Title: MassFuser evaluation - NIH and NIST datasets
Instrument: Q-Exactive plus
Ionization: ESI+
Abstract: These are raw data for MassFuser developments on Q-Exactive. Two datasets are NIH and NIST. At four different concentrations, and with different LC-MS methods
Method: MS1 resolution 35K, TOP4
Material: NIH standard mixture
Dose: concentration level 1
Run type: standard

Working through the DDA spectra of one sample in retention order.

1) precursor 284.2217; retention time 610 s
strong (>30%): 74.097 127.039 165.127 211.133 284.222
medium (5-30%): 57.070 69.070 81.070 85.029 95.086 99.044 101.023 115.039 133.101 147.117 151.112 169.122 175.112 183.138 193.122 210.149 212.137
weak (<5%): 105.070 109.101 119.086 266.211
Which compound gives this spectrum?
The ion is C16H30NO3+. (p = 0.99).
Annotated peaks: m/z 57.070 C4H9+ | m/z 69.070 C5H9+ | m/z 74.097 C4H12N+ | m/z 81.070 C6H9+ | m/z 85.029 C4H5O2+ (C12H25NO lost) | m/z 95.086 C7H11+ (C9H19NO3 lost) | m/z 99.044 C5H7O2+ (C11H23NO lost) | m/z 101.023 C4H5O3+ (C12H25N lost) | m/z 105.070 C8H9+ (C8H21NO3 lost) | m/z 109.101 C8H13+ (C8H17NO3 lost) | m/z 115.039 C5H7O3+ (C11H23N lost) | m/z 119.086 C9H11+ (C7H19NO3 lost) | m/z 127.039 C6H7O3+ (C10H23N lost) | m/z 133.101 C10H13+ (C6H17NO3 lost) | m/z 147.117 C11H15+ (C5H15NO3 lost) | m/z 151.112 C10H15O+ (C6H15NO2 lost) | m/z 165.127 C11H17O+ (C5H13NO2 lost) | m/z 169.122 C10H17O2+ (C6H13NO lost) | m/z 183.138 C11H19O2+ (C5H11NO lost) | m/z 210.149 C12H20NO2+ (C4H10O lost) | m/z 211.133 C12H19O3+ (C4H11N lost) | m/z 266.211 C16H28NO2+ (H2O lost) | m/z 284.222 precursor

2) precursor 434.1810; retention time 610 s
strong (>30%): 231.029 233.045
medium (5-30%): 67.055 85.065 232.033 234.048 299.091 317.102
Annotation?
Ion C22H28NO8+, likely [M+NH4]+ of C22H24O8; structure open. Likely class: Coumarins and derivatives. (p = 0.99).
Annotated peaks: m/z 67.055 C5H7+ | m/z 85.065 C5H9O+ | m/z 231.029 C12H7O5+ | m/z 233.045 C12H9O5+ | m/z 299.091 C17H15O5+ (C5H13NO3 lost) | m/z 317.102 C17H17O6+ (C5H11NO2 lost)

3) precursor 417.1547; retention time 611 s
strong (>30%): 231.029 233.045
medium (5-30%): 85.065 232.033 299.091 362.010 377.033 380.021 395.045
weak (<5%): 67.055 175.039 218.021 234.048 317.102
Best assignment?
Ion C22H25O8+, likely [M+H]+ of C22H24O8; structure open. Likely class: Coumarins and derivatives. (p = 0.78).
Annotated peaks: m/z 67.055 C5H7+ | m/z 85.065 C5H9O+ | m/z 175.039 C10H7O3+ | m/z 231.029 C12H7O5+ (C10H18O3 lost) | m/z 233.045 C12H9O5+ (C10H16O3 lost) | m/z 299.091 C17H15O5+ (C5H10O3 lost) | m/z 317.102 C17H17O6+ (C5H8O2 lost)
Chance of each structure for C22H24O8 [M+H]+: 5% CC=C(C)C(=O)OC(C)(C)C(O)COc1c2occc2c(OC)c2ccc(=O)oc12 (in silico) | 5% 7H-Furo[3,2-g][1]benzopyran, 2-butenoic acid deriv., CC=C(C)C(=O)OC(COc1c2ccoc2c(OC)c2oc(=O)ccc12)C(C)(C)O | 4% CC=C(C)C(=O)OC(COc1c2occc2c(OC)c2ccc(=O)oc12)C(C)(C)O | 86% none of these

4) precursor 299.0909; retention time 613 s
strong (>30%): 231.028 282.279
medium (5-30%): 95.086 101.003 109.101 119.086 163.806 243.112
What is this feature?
The ion is C17H15O5+. (p = 0.92).
Annotated peaks: m/z 119.086 C9H11+ (C8H4O5 lost) | m/z 231.028 C12H7O5+ (C5H8 lost)
Chance of each structure for C17H16O6 [M+H-H2O]+: 29% Byakangelicol, COc1c2ccoc2c(OCC2OC2(C)C)c2oc(=O)ccc12 | 4% Apaensin, C=C(C)C(O)COc1c2ccoc2c(OC)c2oc(=O)ccc12 | 67% none of these

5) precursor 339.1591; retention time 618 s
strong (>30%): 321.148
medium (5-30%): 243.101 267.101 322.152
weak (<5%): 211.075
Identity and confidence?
The ion is C21H23O4+. Likely class: Stilbenes. (p = 1.00).
Annotated peaks: m/z 211.075 C14H11O2+ (C7H12O2 lost) | m/z 243.101 C15H15O3+ (C6H8O lost) | m/z 267.101 C17H15O3+ (C4H8O lost) | m/z 321.148 C21H21O3+ (H2O lost)
